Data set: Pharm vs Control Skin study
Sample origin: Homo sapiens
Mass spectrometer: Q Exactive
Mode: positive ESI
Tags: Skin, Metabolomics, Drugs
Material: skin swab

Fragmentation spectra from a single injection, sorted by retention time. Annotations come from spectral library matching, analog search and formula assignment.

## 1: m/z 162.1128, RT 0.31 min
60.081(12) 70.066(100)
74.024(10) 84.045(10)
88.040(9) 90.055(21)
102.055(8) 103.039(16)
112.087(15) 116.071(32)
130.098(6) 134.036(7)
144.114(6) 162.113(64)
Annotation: Composition C7H16NO3+; not identified further. (p = 1.00).
Assigned peaks: 162.113: precursor | 116.071: C5H10NO2+ loss of C2H6O | 103.039: C4H7O3+ loss of C3H9N | 102.055: C4H8NO2+ loss of C3H8O | 90.055: C3H8NO2+ loss of C4H8O | 88.040: C3H6NO2+ loss of C4H10O | 84.045: C4H6NO+ loss of C3H10O2 | 74.024: C2H4NO2+ loss of C5H12O | 70.066: C4H8N+ loss of C3H8O3 | 60.081: C3H10N+

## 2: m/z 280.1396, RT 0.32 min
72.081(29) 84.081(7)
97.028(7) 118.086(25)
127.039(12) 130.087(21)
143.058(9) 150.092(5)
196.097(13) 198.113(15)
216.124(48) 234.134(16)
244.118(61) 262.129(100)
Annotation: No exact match. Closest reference: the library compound, CC(C)CC(NC(C=O)C(O)C(O)C(O)CO)C(=O)O ([M+H]+ 294.1547), shifted by -14.0157 (-CH2). (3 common, 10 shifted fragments) Ion C11H22NO7+, neutral C11H21NO7. Treat the relationship as a lead only.
Assigned peaks: 262.129: C11H20NO6+ loss of H2O | 244.118: C11H18NO5+ loss of 2 H2O | 234.134: C10H20NO5+ loss of CH2O2 | 216.124: C10H18NO4+ loss of CH2O2 + H2O | 198.113: C10H16NO3+ loss of CH6O4 | 196.097: C10H14NO3+ loss of CH8O4 | 150.092: C9H12NO+ | 127.039: C6H7O3+ | 118.086: C5H12NO2+ | 97.028: C5H5O2+ | 72.081: C4H10N+

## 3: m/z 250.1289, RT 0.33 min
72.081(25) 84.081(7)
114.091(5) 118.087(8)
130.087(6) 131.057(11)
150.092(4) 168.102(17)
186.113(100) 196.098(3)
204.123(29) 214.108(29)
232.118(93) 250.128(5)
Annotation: C10H20NO6+; most likely C10H19NO6 as [M+H]+. No structure assigned. Class: Carboxylic acids and derivatives. (p = 0.98).
Assigned peaks: 250.128: precursor | 232.118: C10H18NO5+ loss of H2O | 214.108: C10H16NO4+ loss of 2 H2O | 204.123: C9H18NO4+ loss of CH2O2 | 186.113: C9H16NO3+ loss of CH2O2 + H2O | 168.102: C9H14NO2+ loss of CH6O4 | 150.092: C9H12NO+ | 130.087: C6H12NO2+ | 118.087: C5H12NO2+ | 114.091: C6H12NO+ | 84.081: C5H10N+ | 72.081: C4H10N+
Ranked candidates for C10H19NO6 [M+H]+: CC(C)C(NCC1(O)OCC(O)C1O)C(=O)O (in silico) (0.14) | CC(C)C(NCC(=O)C(O)C(O)CO)C(=O)O (0.13) | O=C(O)CCCCNCC1(O)OCC(O)C1O (0.04) | something else (0.69)

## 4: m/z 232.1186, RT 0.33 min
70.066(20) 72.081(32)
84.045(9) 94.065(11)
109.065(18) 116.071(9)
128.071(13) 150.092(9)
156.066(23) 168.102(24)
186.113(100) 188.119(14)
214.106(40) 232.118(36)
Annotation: C10H18NO5+; most likely C10H17NO5 as [M+H]+. No structure assigned. Class: Carboxylic acids and derivatives. (p = 0.92).
Assigned peaks: 232.118: precursor | 186.113: C9H16NO3+ loss of CH2O2 | 168.102: C9H14NO2+ loss of CH2O2 + H2O | 156.066: C7H10NO3+ loss of C3H8O2 | 150.092: C9H12NO+ loss of CH6O4 | 128.071: C6H10NO2+ | 116.071: C5H10NO2+ | 109.065: C7H9O+ | 94.065: C6H8N+ | 84.045: C4H6NO+ | 72.081: C4H10N+ | 70.066: C4H8N+

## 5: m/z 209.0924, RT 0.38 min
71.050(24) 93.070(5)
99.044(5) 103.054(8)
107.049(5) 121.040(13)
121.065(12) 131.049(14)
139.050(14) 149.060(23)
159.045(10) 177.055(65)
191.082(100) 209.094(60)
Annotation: Unassigned.

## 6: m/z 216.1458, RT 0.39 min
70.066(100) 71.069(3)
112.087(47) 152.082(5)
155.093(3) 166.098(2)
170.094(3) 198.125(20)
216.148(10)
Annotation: Composition C8H18N5O2+; not identified further. This ion alone may not settle the call. (p = 0.97).
Assigned peaks: 152.082: C7H10N3O+ loss of CH8N2O | 112.087: C5H10N3+ | 70.066: C4H8N+

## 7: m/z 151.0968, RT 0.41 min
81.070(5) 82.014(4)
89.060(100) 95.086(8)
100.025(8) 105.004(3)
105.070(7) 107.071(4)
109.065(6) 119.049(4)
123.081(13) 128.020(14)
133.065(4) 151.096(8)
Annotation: Composition C6H15O4+; not identified further. Class: Organooxygen compounds. May be an in-source fragment. (p = 1.00).
Assigned peaks: 151.096: precursor | 89.060: C4H9O2+ loss of C2H6O2

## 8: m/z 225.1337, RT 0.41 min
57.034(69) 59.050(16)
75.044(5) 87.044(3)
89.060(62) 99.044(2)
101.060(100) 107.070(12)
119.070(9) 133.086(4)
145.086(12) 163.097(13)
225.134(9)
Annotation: C9H21O6+; most likely C9H20O6 as [M+H]+. No structure assigned. (p = 0.95).
Assigned peaks: 225.134: precursor | 163.097: C7H15O4+ loss of C2H6O2 | 145.086: C7H13O3+ loss of C2H8O3 | 133.086: C6H13O3+ loss of C3H8O3 | 119.070: C5H11O3+ | 107.070: C4H11O3+ | 101.060: C5H9O2+ | 89.060: C4H9O2+ | 75.044: C3H7O2+ | 59.050: C3H7O+ | 57.034: C3H5O+
Ranked candidates for C9H20O6 [M+H]+: 3-[2-[2-(2-hydroxyethoxy)ethoxy]ethoxy]propane-1,2-diol, OCCOCCOCCOCC(O)CO (0.22) | OCCOCCOCC(O)COCCO (0.09) | 2-[2,3-bis(2-hydroxyethoxy)propoxy]ethanol, OCCOCC(COCCO)OCCO (0.04) | something else (0.65)

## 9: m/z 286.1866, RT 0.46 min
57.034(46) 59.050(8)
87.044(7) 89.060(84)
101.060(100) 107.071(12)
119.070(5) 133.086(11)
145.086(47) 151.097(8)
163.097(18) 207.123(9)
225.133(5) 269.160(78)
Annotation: C11H28NO7+; most likely C11H24O7 as [M+NH4]+. No structure assigned. Class: Glycerolipids. (p = 1.00).
Assigned peaks: 269.160: C11H25O7+ loss of NH3 | 225.133: C9H21O6+ loss of C2H7NO | 207.123: C9H19O5+ loss of C2H9NO2 | 151.097: C6H15O4+ | 145.086: C7H13O3+ | 133.086: C6H13O3+ | 119.070: C5H11O3+ | 107.071: C4H11O3+ | 101.060: C5H9O2+ | 89.060: C4H9O2+ | 87.044: C4H7O2+ | 59.050: C3H7O+ | 57.034: C3H5O+
Ranked candidates for C11H24O7 [M+NH4]+: 1,3-bis[2-(2-hydroxyethoxy)ethoxy]propan-2-ol, OCCOCCOCC(O)COCCOCCO (0.30) | OCCOCCOCCOCC(O)COCCO (in silico) (0.04) | 2-[2-[2,3-bis(2-hydroxyethoxy)propoxy]ethoxy]ethanol, OCCOCCOCC(COCCO)OCCO (0.03) | OCCOCCOCC(CO)OCCOCCO (in silico) (0.03) | something else (0.60)

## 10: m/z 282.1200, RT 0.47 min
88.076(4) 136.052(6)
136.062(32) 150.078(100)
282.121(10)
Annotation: Composition C11H16N5O4+; not identified further. (p = 1.00).
Assigned peaks: 282.121: precursor | 150.078: C6H8N5+ | 136.062: C5H6N5+ | 136.052: C6H6N3O+

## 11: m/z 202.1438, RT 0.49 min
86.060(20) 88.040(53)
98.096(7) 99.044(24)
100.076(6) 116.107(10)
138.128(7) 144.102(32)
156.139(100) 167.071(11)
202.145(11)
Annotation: C10H20NO3+; most likely C10H19NO3 as [M+H]+. No structure assigned. Class: Carboxylic acids and derivatives. (p = 0.99).
Assigned peaks: 202.145: precursor | 156.139: C9H18NO+ loss of CH2O2 | 144.102: C7H14NO2+ loss of C3H6O | 138.128: C9H16N+ loss of CH2O2 + H2O | 116.107: C6H14NO+ loss of C4H6O2 | 100.076: C5H10NO+ | 99.044: C5H7O2+ | 98.096: C6H12N+ | 88.040: C3H6NO2+ | 86.060: C4H8NO+
Ranked candidates for C10H19NO3 [M+H]+: CC(=O)CCNC(CC(C)C)C(=O)O (in silico) (0.22) | something else (0.78)

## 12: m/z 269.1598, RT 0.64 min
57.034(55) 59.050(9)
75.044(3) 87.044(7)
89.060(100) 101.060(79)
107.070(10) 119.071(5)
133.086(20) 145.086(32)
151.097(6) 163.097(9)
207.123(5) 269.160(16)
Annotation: C11H25O7+; most likely C11H24O7 as [M+H]+. No structure assigned. Class: Glycerolipids. (p = 0.99).
Assigned peaks: 269.160: precursor | 207.123: C9H19O5+ loss of C2H6O2 | 163.097: C7H15O4+ | 151.097: C6H15O4+ | 145.086: C7H13O3+ | 133.086: C6H13O3+ | 119.071: C5H11O3+ | 107.070: C4H11O3+ | 101.060: C5H9O2+ | 89.060: C4H9O2+ | 87.044: C4H7O2+ | 59.050: C3H7O+ | 57.034: C3H5O+
Ranked candidates for C11H24O7 [M+H]+: 1,3-bis[2-(2-hydroxyethoxy)ethoxy]propan-2-ol, OCCOCCOCC(O)COCCOCCO (0.15) | OCCOCCOCCOCC(O)COCCO (in silico) (0.08) | OCCOCCOCCOCCOCC(O)CO (0.08) | 2-[2-[1,3-bis(2-hydroxyethoxy)propan-2-yloxy]ethoxy]ethanol, OCCOCCOC(COCCO)COCCO (0.04) | something else (0.65)

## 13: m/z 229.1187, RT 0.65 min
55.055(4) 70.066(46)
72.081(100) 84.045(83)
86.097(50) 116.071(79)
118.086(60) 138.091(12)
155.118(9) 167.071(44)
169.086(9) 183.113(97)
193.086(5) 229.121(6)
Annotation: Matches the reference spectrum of Pyroglutamylvaline. Formula C10H16N2O4, ion [M+H]+, structure CC(C)C(NC(=O)C1CCC(=O)N1)C(=O)O.
Assigned peaks: 183.113: C9H15N2O2+ loss of CH2O2 | 155.118: C8H15N2O+ loss of C2H2O3 | 138.091: C8H12NO+ loss of C2H5NO3 | 118.086: C5H12NO2+ | 116.071: C5H10NO2+ | 86.097: C5H12N+ | 84.045: C4H6NO+ (piece *C1CCC(=O)N1) | 72.081: C4H10N+ valine immonium | 70.066: C4H8N+ pyrrolinium (proline/pyrrolidine immonium) | 55.055: C4H7+

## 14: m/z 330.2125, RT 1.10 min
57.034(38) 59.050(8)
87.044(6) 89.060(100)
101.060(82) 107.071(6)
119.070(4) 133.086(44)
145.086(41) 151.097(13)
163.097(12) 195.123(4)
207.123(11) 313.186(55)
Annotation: C13H32NO8+; most likely C13H28O8 as [M+NH4]+. No structure assigned. (p = 1.00).
Assigned peaks: 313.186: C13H29O8+ loss of NH3 | 195.123: C8H19O5+ | 163.097: C7H15O4+ | 151.097: C6H15O4+ | 145.086: C7H13O3+ | 133.086: C6H13O3+ | 119.070: C5H11O3+ | 107.071: C4H11O3+ | 101.060: C5H9O2+ | 89.060: C4H9O2+ | 87.044: C4H7O2+ | 59.050: C3H7O+ | 57.034: C3H5O+
Ranked candidates for C13H28O8 [M+NH4]+: OCCOCCOCCOCC(O)COCCOCCO (in silico) (0.16) | OCCOCCOCCOCC(CO)OCCOCCO (0.04) | pentaerythritol ethoxylate (3/4 EO/OH), OCCOCC(COCCO)(COCCO)COCCO (0.03) | something else (0.77)

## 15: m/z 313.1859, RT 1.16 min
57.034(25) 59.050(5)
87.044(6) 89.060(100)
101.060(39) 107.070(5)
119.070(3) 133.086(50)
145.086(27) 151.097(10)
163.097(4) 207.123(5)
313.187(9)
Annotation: C13H29O8+; most likely C13H28O8 as [M+H]+. No structure assigned. Class: Glycerolipids. (p = 1.00).
Assigned peaks: 313.187: precursor | 207.123: C9H19O5+ | 163.097: C7H15O4+ | 151.097: C6H15O4+ | 145.086: C7H13O3+ | 133.086: C6H13O3+ | 107.070: C4H11O3+ | 101.060: C5H9O2+ | 89.060: C4H9O2+ | 87.044: C4H7O2+ | 59.050: C3H7O+ | 57.034: C3H5O+
Ranked candidates for C13H28O8 [M+H]+: OCCOCCOCCOCC(O)COCCOCCO (in silico) (0.13) | OCCOCCOCCOCC(CO)OCCOCCO (0.08) | OCCOCCOCC(COCCO)OCCOCCO (0.04) | pentaerythritol ethoxylate (3/4 EO/OH), OCCOCC(COCCO)(COCCO)COCCO (0.03) | something else (0.72)

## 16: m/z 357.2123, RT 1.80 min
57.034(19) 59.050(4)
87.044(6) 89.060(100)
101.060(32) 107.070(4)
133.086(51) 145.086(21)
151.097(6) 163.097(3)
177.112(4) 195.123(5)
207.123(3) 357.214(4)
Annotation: C15H33O9+; most likely C15H32O9 as [M+H]+. No structure assigned. Class: Glycerolipids. (p = 1.00).
Assigned peaks: 357.214: precursor | 195.123: C8H19O5+ | 151.097: C6H15O4+ | 145.086: C7H13O3+ | 133.086: C6H13O3+ | 101.060: C5H9O2+ | 89.060: C4H9O2+ | 87.044: C4H7O2+ | 59.050: C3H7O+ | 57.034: C3H5O+
Ranked candidates for C15H32O9 [M+H]+: 1,3-bis[2-[2-(2-hydroxyethoxy)ethoxy]ethoxy]propan-2-ol, OCCOCCOCCOCC(O)COCCOCCOCCO (0.10) | OCCOCCOCCOCCOCC(O)COCCOCCO (in silico) (0.07) | something else (0.83)

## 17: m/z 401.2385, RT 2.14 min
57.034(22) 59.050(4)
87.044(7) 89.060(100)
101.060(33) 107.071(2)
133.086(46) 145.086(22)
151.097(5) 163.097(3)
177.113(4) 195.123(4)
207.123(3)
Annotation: C17H37O10+; most likely C17H36O10 as [M+H]+. No structure assigned. (p = 1.00).
Assigned peaks: 195.123: C8H19O5+ | 151.097: C6H15O4+ | 145.086: C7H13O3+ | 133.086: C6H13O3+ | 101.060: C5H9O2+ | 89.060: C4H9O2+ | 87.044: C4H7O2+ | 57.034: C3H5O+
Ranked candidates for C17H36O10 [M+H]+: OCCOCCOCCOCCOCC(O)COCCOCCOCCO (in silico) (0.08) | OCCOCCOCCOCCOCC(CO)OCCOCCOCCO (in silico) (0.03) | something else (0.89)

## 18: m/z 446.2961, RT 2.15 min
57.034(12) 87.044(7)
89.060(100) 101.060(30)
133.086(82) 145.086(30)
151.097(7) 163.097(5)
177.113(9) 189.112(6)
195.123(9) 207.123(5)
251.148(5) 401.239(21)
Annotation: C19H44NO10+; most likely C19H40O10 as [M+NH4]+. No structure assigned. (p = 0.97).
Assigned peaks: 401.239: C17H37O10+ loss of C2H7N | 207.123: C9H19O5+ | 195.123: C8H19O5+ | 189.112: C9H17O4+ | 177.113: C8H17O4+ | 163.097: C7H15O4+ | 151.097: C6H15O4+ | 145.086: C7H13O3+ | 133.086: C6H13O3+ | 101.060: C5H9O2+ | 89.060: C4H9O2+ | 87.044: C4H7O2+ | 57.034: C3H5O+

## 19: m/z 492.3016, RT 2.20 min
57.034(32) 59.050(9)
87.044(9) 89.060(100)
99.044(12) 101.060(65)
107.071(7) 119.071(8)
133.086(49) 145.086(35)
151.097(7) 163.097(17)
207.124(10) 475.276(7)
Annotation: C20H46NO12+; most likely C20H42O12 as [M+NH4]+. No structure assigned. (p = 0.99).
Assigned peaks: 475.276: C20H43O12+ loss of NH3 | 207.124: C9H19O5+ | 163.097: C7H15O4+ | 151.097: C6H15O4+ | 145.086: C7H13O3+ | 133.086: C6H13O3+ | 119.071: C5H11O3+ | 107.071: C4H11O3+ | 101.060: C5H9O2+ | 99.044: C5H7O2+ | 89.060: C4H9O2+ | 87.044: C4H7O2+ | 59.050: C3H7O+ | 57.034: C3H5O+
Ranked candidates for C20H42O12 [M+NH4]+: OCCOCCOCCOCC(O)COCCOCC(O)COCCOCCOCCO (in silico) (0.14) | something else (0.86)

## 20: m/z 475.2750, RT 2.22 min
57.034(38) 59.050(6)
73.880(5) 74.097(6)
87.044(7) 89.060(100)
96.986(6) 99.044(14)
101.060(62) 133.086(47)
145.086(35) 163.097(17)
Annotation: Composition C20H43O12+; not identified further. (p = 0.98).
Assigned peaks: 163.097: C7H15O4+ | 145.086: C7H13O3+ | 133.086: C6H13O3+ | 101.060: C5H9O2+ | 99.044: C5H7O2+ | 89.060: C4H9O2+ | 87.044: C4H7O2+ | 59.050: C3H7O+ | 57.034: C3H5O+

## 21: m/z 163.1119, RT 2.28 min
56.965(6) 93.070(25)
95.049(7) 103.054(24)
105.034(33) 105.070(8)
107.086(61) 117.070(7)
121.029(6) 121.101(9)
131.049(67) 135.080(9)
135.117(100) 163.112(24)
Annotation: Composition C11H15O+; not identified further. (p = 1.00).
Assigned peaks: 163.112: precursor | 135.117: C10H15+ loss of CO | 135.080: C9H11O+ loss of C2H4 | 121.101: C9H13+ loss of C2H2O | 117.070: C9H9+ loss of C2H6O | 107.086: C8H11+ loss of C3H4O | 105.070: C8H9+ loss of C3H6O | 105.034: C7H5O+ loss of C4H10 | 103.054: C8H7+ loss of C3H8O | 95.049: C6H7O+ loss of C5H8 | 93.070: C7H9+ loss of C4H6O

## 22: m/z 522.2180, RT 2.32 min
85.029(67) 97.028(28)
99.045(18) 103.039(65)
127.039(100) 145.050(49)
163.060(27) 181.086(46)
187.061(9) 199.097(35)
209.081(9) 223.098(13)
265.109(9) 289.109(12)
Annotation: C22H36NO13+; most likely C22H32O13 as [M+NH4]+. No structure assigned. (p = 0.98).
Assigned peaks: 209.081: C11H13O4+ | 199.097: C10H15O4+ | 187.061: C8H11O5+ | 181.086: C10H13O3+ | 163.060: C6H11O5+ | 145.050: C6H9O4+ | 127.039: C6H7O3+ | 103.039: C4H7O3+ | 99.045: C5H7O2+ | 97.028: C5H5O2+ | 85.029: C4H5O2+

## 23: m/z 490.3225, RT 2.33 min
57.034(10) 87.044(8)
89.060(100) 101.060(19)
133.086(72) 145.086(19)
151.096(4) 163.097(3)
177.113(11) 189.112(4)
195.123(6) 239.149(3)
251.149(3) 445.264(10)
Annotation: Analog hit: undecaethylene glycol | OCCOCCOCCOCCOCCOCCOCCOCCOCCOCCOCCO | [M+NH4]+ | delta -30.0106 | -CH2O. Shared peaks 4, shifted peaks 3. Likely C21H44O11, observed as [M+NH4]+. Treat the relationship as a lead only.
Assigned peaks: 177.113: C8H17O4+ | 145.086: C7H13O3+ | 133.086: C6H13O3+ | 101.060: C5H9O2+ | 89.060: C4H9O2+ | 87.044: C4H7O2+ | 57.034: C3H5O+

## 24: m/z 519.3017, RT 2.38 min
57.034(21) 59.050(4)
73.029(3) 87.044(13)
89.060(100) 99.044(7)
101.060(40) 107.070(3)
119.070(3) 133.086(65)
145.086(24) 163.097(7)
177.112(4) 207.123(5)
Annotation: Composition C22H47O13+; not identified further. (p = 0.99).
Assigned peaks: 207.123: C9H19O5+ | 177.112: C8H17O4+ | 163.097: C7H15O4+ | 145.086: C7H13O3+ | 133.086: C6H13O3+ | 101.060: C5H9O2+ | 99.044: C5H7O2+ | 89.060: C4H9O2+ | 87.044: C4H7O2+ | 59.050: C3H7O+ | 57.034: C3H5O+

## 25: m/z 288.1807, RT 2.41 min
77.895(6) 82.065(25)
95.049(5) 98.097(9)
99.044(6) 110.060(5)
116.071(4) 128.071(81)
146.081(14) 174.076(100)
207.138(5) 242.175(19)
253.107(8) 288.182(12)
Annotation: C14H26NO5+; most likely C14H25NO5 as [M+H]+. No structure assigned. Class: Carboxylic acids and derivatives. (p = 0.97).
Assigned peaks: 288.182: precursor | 242.175: C13H24NO3+ loss of CH2O2 | 207.138: C13H19O2+ loss of CH7NO3 | 174.076: C7H12NO4+ | 146.081: C6H12NO3+ | 128.071: C6H10NO2+ | 116.071: C5H10NO2+ | 110.060: C6H8NO+ | 99.044: C5H7O2+ | 98.097: C6H12N+ | 95.049: C6H7O+ | 82.065: C5H8N+

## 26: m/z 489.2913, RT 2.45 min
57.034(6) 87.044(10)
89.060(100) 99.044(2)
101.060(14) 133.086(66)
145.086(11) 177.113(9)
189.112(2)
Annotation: Composition C21H45O12+; not identified further. (p = 0.97).
Assigned peaks: 177.113: C8H17O4+ | 145.086: C7H13O3+ | 133.086: C6H13O3+ | 101.060: C5H9O2+ | 89.060: C4H9O2+ | 87.044: C4H7O2+ | 57.034: C3H5O+

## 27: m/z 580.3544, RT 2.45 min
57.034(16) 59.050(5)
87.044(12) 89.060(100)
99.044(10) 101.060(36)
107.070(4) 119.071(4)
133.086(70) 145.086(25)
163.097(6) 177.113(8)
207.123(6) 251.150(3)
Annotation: C24H54NO14+; most likely C24H50O14 as [M+NH4]+. No structure assigned. (p = 0.99).
Assigned peaks: 207.123: C9H19O5+ | 177.113: C8H17O4+ | 163.097: C7H15O4+ | 145.086: C7H13O3+ | 133.086: C6H13O3+ | 119.071: C5H11O3+ | 101.060: C5H9O2+ | 99.044: C5H7O2+ | 89.060: C4H9O2+ | 87.044: C4H7O2+ | 59.050: C3H7O+ | 57.034: C3H5O+
Ranked candidates for C24H50O14 [M+NH4]+: OCCOCCOCCOCCOCC(O)COCCOCC(O)COCCOCCOCCOCCO (in silico) (0.12) | something else (0.88)

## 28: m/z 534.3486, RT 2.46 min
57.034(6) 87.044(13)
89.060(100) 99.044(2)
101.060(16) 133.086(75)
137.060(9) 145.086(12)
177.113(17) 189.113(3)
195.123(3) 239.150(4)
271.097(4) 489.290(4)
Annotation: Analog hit: undecaethylene glycol | OCCOCCOCCOCCOCCOCCOCCOCCOCCOCCOCCO | [M+NH4]+ | delta +14.0157 | +CH2. (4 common, 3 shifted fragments) Likely C23H48O12, observed as [M+NH4]+. The scaffold is a hypothesis.
Assigned peaks: 189.113: C9H17O4+ | 177.113: C8H17O4+ | 145.086: C7H13O3+ | 133.086: C6H13O3+ | 101.060: C5H9O2+ | 89.060: C4H9O2+ | 87.044: C4H7O2+

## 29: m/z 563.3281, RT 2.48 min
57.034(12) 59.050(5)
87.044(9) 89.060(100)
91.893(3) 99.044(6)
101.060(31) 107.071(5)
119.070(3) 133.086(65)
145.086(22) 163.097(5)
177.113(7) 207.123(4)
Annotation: Composition C24H51O14+; not identified further. This ion alone may not settle the call. (p = 0.94).
Assigned peaks: 177.113: C8H17O4+ | 163.097: C7H15O4+ | 145.086: C7H13O3+ | 133.086: C6H13O3+ | 107.071: C4H11O3+ | 101.060: C5H9O2+ | 99.044: C5H7O2+ | 89.060: C4H9O2+ | 87.044: C4H7O2+ | 59.050: C3H7O+ | 57.034: C3H5O+

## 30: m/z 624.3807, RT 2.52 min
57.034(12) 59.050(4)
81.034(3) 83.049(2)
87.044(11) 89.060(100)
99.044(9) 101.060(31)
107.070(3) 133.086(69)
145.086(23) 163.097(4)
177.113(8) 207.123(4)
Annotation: C26H58NO15+; most likely C26H54O15 as [M+NH4]+. No structure assigned. (p = 0.96).
Assigned peaks: 177.113: C8H17O4+ | 163.097: C7H15O4+ | 145.086: C7H13O3+ | 133.086: C6H13O3+ | 101.060: C5H9O2+ | 99.044: C5H7O2+ | 89.060: C4H9O2+ | 87.044: C4H7O2+ | 57.034: C3H5O+
